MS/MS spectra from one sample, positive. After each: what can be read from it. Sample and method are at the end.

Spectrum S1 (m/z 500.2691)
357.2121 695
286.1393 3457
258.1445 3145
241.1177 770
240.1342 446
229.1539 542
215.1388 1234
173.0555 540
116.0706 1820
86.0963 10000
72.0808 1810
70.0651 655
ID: Likely formula C22H37N5O8 ([M+H]+, ion C22H38N5O8+). Class: Polypeptides. RT 3.2 min.
Ranked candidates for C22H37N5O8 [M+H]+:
- CCC(C)C(NC(=O)CNC(=O)C(N)CC(=O)O)C(=O)NC(C(=O)N1CCCC1C(=O)O)C(C)C (in silico) 0.12
- not listed 0.88
Peak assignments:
- 357.2121 C16H29N4O5+ (loss of C6H9NO3)
- 286.1393 C12H20N3O5+
- 258.1445 C11H20N3O4+
- 241.1177 C11H17N2O4+
- 240.1342 C11H18N3O3+
- 229.1539 C11H21N2O3+
- 215.1388 C10H19N2O3+
- 173.0555 C6H9N2O4+
- 116.0706 C5H10NO2+
- 86.0963 C5H12N+
- 72.0808 C4H10N+
- 70.0651 C4H8N+

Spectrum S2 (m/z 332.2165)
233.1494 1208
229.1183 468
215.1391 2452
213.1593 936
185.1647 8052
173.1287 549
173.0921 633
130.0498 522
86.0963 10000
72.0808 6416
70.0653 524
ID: Likely formula C15H29N3O5 ([M+H]+, ion C15H30N3O5+). RT 3.2 min.
Ranked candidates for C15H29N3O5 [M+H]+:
- Leu-Val-Thr, CC(C)CC(N)C(=O)NC(C(=O)NC(C(=O)O)C(C)O)C(C)C 0.09
- Ile-Val-Thr, CCC(C)C(N)C(=O)NC(C(=O)NC(C(=O)O)C(C)O)C(C)C 0.03
- not listed 0.88
Peak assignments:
- 233.1494 C10H21N2O4+ (loss of C5H9NO)
- 229.1183 C10H17N2O4+ (loss of C5H13NO)
- 215.1391 C10H19N2O3+ (loss of C5H11NO2)
- 213.1593 C11H21N2O2+ (loss of C4H9NO3)
- 185.1647 C10H21N2O+ (loss of C5H9NO4)
- 173.1287 C8H17N2O2+ (loss of C7H13NO3)
- 173.0921 C7H13N2O3+ (loss of C8H17NO2)
- 130.0498 C5H8NO3+
- 86.0963 C5H12N+
- 72.0808 C4H10N+
- 70.0653 C4H8N+

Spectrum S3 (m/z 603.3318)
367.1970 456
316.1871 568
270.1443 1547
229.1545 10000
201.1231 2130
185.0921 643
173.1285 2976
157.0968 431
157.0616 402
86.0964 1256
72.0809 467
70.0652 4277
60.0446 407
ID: Likely formula C26H46N6O10 ([M+H]+, ion C26H47N6O10+). Class: Polypeptides. RT 3.2 min.
Peak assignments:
- 316.1871 C14H26N3O5+
- 270.1443 C12H20N3O4+
- 229.1545 C11H21N2O3+
- 201.1231 C9H17N2O3+
- 185.0921 C8H13N2O3+
- 173.1285 C8H17N2O2+
- 157.0968 C7H13N2O2+
- 157.0616 C6H9N2O3+
- 86.0964 C5H12N+
- 72.0809 C4H10N+
- 70.0652 C4H8N+
- 60.0446 C2H6NO+

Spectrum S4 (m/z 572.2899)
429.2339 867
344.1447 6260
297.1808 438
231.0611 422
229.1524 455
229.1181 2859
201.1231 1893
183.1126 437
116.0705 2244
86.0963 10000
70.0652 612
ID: Likely formula C25H41N5O10 ([M+H]+, ion C25H42N5O10+). Class: Polypeptides. RT 3.2 min.
Peak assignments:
- 429.2339 C19H33N4O7+ (loss of C6H9NO3)
- 344.1447 C14H22N3O7+
- 297.1808 C15H25N2O4+
- 231.0611 C8H11N2O6+
- 229.1181 C10H17N2O4+
- 201.1231 C9H17N2O3+
- 183.1126 C9H15N2O2+
- 116.0705 C5H10NO2+
- 86.0963 C5H12N+
- 70.0652 C4H8N+

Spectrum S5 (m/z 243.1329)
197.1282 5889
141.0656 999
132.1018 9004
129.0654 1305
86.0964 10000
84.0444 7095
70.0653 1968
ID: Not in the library, but it fragments like Pyroglutamylvaline (CC(C)C(NC(=O)C1CCC(=O)N1)C(=O)O) offset by +14.0157 = +CH2. (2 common, 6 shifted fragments) Formula C11H18N2O4, [M+H]+. Reads as one more CH2 (methylated form or homolog). The formula is firmer than the structure. RT 3.2 min.
Peak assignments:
- 197.1282 C10H17N2O2+ (loss of CH2O2)
- 132.1018 C6H14NO2+ (loss of C5H5NO2)
- 129.0654 C5H9N2O2+ (loss of C6H10O2)
- 86.0964 C5H12N+ (loss of C6H7NO4)
- 84.0444 C4H6NO+ (loss of C7H13NO3)
- 70.0653 C4H8N+ (loss of C7H11NO4)

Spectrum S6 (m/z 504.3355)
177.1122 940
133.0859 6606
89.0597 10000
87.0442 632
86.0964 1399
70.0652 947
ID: Likely formula C22H46O11 ([M+NH4]+, ion C22H50NO11+). Class: Organooxygen compounds. RT 3.2 min.
Ranked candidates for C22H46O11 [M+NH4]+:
- CC(O)COC(C)COCCOCCOCCOCCOCCOCCOCCOCCO (in silico) 0.08
- COCCOCCOCCOCCOCCOCCOCCOCCOCCOCCOC 0.08
- COCCOCCOCCOCCOCCOCCOCCOCCOCCOCCCO 0.03
- not listed 0.81
Peak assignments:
- 177.1122 C8H17O4+
- 133.0859 C6H13O3+
- 89.0597 C4H9O2+
- 87.0442 C4H7O2+

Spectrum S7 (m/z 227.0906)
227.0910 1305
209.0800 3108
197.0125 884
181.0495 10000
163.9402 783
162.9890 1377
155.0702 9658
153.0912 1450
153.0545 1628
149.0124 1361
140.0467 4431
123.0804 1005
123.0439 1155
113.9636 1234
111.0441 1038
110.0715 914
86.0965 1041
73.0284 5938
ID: Best formula C11H14O5 as [M+H]+; not identified further. RT 3.2 min.
Peak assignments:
- 227.0910 C11H15O5+ precursor
- 209.0800 C11H13O4+ (loss of H2O)
- 181.0495 C9H9O4+ (loss of C2H6O)
- 155.0702 C8H11O3+ (loss of C3H4O2)
- 153.0912 C9H13O2+ (loss of C2H2O3)
- 153.0545 C8H9O3+ (loss of C3H6O2)
- 140.0467 C7H8O3+•
- 123.0804 C8H11O+ (loss of C3H4O4)
- 123.0439 C7H7O2+ (loss of C4H8O3)
- 111.0441 C6H7O2+ (loss of C5H8O3)
- 73.0284 C3H5O2+ (loss of C8H10O3)

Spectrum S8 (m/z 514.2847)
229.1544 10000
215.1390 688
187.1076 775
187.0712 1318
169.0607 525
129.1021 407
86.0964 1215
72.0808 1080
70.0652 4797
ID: Composition C23H40N5O8+; not identified further. RT 3.2 min.
Peak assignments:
- 229.1544 C11H21N2O3+
- 215.1390 C10H19N2O3+
- 187.1076 C8H15N2O3+
- 187.0712 C7H11N2O4+
- 169.0607 C7H9N2O3+
- 129.1021 C6H13N2O+
- 86.0964 C5H12N+
- 72.0808 C4H10N+
- 70.0652 C4H8N+

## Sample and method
Sample origin: Nasua nasua
Mass spectrometer: Q Exactive
Preparation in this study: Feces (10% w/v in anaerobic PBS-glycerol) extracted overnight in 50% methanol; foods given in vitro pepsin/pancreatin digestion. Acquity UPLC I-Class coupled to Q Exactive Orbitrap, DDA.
Method: LC-MS/MS, Q Exactive, DDA
Extract: 50% methanol
Material: feces
Project: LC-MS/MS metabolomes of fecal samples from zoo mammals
Keywords: Feces
